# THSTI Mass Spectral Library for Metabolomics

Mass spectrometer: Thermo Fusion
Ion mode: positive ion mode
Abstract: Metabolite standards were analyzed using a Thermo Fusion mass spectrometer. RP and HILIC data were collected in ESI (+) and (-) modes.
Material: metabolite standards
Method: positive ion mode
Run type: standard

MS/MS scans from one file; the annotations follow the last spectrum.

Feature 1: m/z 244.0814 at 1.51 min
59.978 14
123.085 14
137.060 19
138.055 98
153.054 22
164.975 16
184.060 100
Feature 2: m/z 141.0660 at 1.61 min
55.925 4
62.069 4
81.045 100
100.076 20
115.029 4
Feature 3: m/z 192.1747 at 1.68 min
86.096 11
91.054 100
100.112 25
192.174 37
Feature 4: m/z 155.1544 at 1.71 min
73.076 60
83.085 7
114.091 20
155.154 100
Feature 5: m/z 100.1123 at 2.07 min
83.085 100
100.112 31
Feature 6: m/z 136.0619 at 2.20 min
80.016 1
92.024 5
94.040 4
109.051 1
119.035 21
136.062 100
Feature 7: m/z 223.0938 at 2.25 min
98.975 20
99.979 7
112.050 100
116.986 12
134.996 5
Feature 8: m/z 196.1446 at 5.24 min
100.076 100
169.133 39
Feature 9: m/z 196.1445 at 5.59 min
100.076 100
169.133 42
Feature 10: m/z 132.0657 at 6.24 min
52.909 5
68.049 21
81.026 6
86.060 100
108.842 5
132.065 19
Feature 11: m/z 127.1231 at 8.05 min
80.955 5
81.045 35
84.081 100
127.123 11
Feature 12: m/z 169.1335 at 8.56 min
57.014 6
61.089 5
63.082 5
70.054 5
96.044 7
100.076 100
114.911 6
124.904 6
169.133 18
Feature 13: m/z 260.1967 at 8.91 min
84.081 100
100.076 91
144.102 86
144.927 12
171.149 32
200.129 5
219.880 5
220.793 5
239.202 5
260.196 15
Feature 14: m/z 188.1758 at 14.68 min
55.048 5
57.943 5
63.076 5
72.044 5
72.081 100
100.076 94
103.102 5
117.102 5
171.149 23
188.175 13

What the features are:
1 (244.0814): The ion is C10H14NO6+.
Fragment ions: 137.060 C8H9O2+; 138.055 C7H8NO2+; 153.054 C8H9O3+ (loss of C2H5NO3); 184.060 C8H10NO4+ (loss of C2H4O2)
2 (141.0660): C6H9N2O2+; most likely C6H8N2O2 as [M+H]+. No structure assigned.
Fragment ions: 81.045 C4H5N2+ (loss of C2H4O2)
Candidates for C6H8N2O2 [M+H]+, with the chance of each: imidazole propionate, O=C(O)CCc1c[nH]cn1 (38%); CC(=O)OCn1cccn1 (in silico) (3%); not listed (59%)
3 (192.1747): The ion is C13H22N+.
Fragment ions: 86.096 C5H12N+; 91.054 C7H7+; 100.112 C6H14N+ (loss of C7H8); 192.174 C13H22N+ (precursor)
4 (155.1544): The ion is C9H19N2+.
Fragment ions: 73.076 C3H9N2+ (loss of C6H10); 83.085 C6H11+ (loss of C3H8N2); 155.154 C9H19N2+ (precursor)
Candidates for C9H18N2 [M+H]+, with the chance of each: N'-cyclohexyl-N,N-dimethylmethanimidamide, CN(C)C=NC1CCCCC1 (14%); N'-cyclohexylpropanimidamide, CCC(N)=NC1CCCCC1 (11%); N-cyclohexyl-N-methylethanimidamide, CC(=N)N(C)C1CCCCC1 (3%); not listed (72%)
5 (100.1123): The ion is C6H14N+.
Fragment ions: 83.085 C6H11+ (loss of NH3); 100.112 C6H14N+ (precursor)
6 (136.0619): [M+H]+, C5H5N5, Nc1ncnc2[nH]cnc12, Adenine [level 2].
Fragment ions: 92.024 C4H2N3+ (loss of CH4N2); 94.040 C4H4N3+ (loss of CH2N2); 109.051 C4H5N4+ (loss of HCN); 119.035 C5H3N4+ (loss of NH3); 136.062 C5H6N5+ (precursor)
7 (223.0938): The ion is C8H11N6O2+. Estimated probability 0.98.
Fragment ions: 112.050 C4H6N3O+
8 (196.1446): C10H18N3O+; most likely C10H17N3O as [M+H]+. No structure assigned.
Fragment ions: 100.076 C5H10NO+ (loss of C5H8N2); 169.133 C9H17N2O+ (loss of HCN)
Candidates for C10H17N3O [M+H]+, with the chance of each: CC(=O)NCCCN1CCCC1C#N (in silico) (22%); not listed (78%)
9 (196.1445): C10H18N3O+; most likely C10H17N3O as [M+H]+. No structure assigned. Estimated probability 0.96.
Fragment ions: 100.076 C5H10NO+ (loss of C5H8N2); 169.133 C9H17N2O+ (loss of HCN)
Candidates for C10H17N3O [M+H]+, with the chance of each: CC(=O)NCCCN1CCCC1C#N (in silico) (22%); not listed (78%)
10 (132.0657): C5H10NO3+; most likely C5H9NO3 as [M+H]+. No structure assigned.
Fragment ions: 68.049 C4H6N+ (loss of CH2O2 + H2O); 86.060 C4H8NO+ (loss of CH2O2); 132.065 C5H10NO3+ (precursor)
Candidates for C5H9NO3 [M+H]+, with the chance of each: 4-hydroxyproline, O=C(O)C1CC(O)CN1 (41%); not listed (59%)
11 (127.1231): C7H15N2+; most likely C7H14N2 as [M+H]+. No structure assigned.
Fragment ions: 84.081 C5H10N+ (loss of C2H5N); 127.123 C7H15N2+ (precursor)
12 (169.1335): C9H17N2O+; most likely C9H16N2O as [M+H]+. No structure assigned.
Fragment ions: 96.044 C5H6NO+ (loss of C4H11N); 100.076 C5H10NO+ (loss of C4H7N); 169.133 C9H17N2O+ (precursor)
13 (260.1967): C12H26N3O3+; most likely C12H25N3O3 as [M+H]+. No structure assigned.
Fragment ions: 84.081 C5H10N+; 100.076 C5H10NO+; 144.102 C7H14NO2+; 171.149 C9H19N2O+ (loss of C3H7NO2); 200.129 C10H18NO3+ (loss of C2H8N2); 260.196 C12H26N3O3+ (precursor)
Candidates for C12H25N3O3 [M+H]+, with the chance of each: CC(=O)NCCCNCCCCNCCC(=O)O (in silico) (22%); not listed (78%)
14 (188.1758): Level 3: C9H21N3O | [M+H]+ | N1-Acetylspermidine or isomer | CC(=O)NCCCNCCCCN.
Fragment ions: 72.044 C3H6NO+; 72.081 C4H10N+; 100.076 C5H10NO+ (loss of C4H12N2); 117.102 C5H13N2O+ (loss of C4H9N); 171.149 C9H19N2O+ (loss of NH3); 188.175 C9H22N3O+ (precursor)
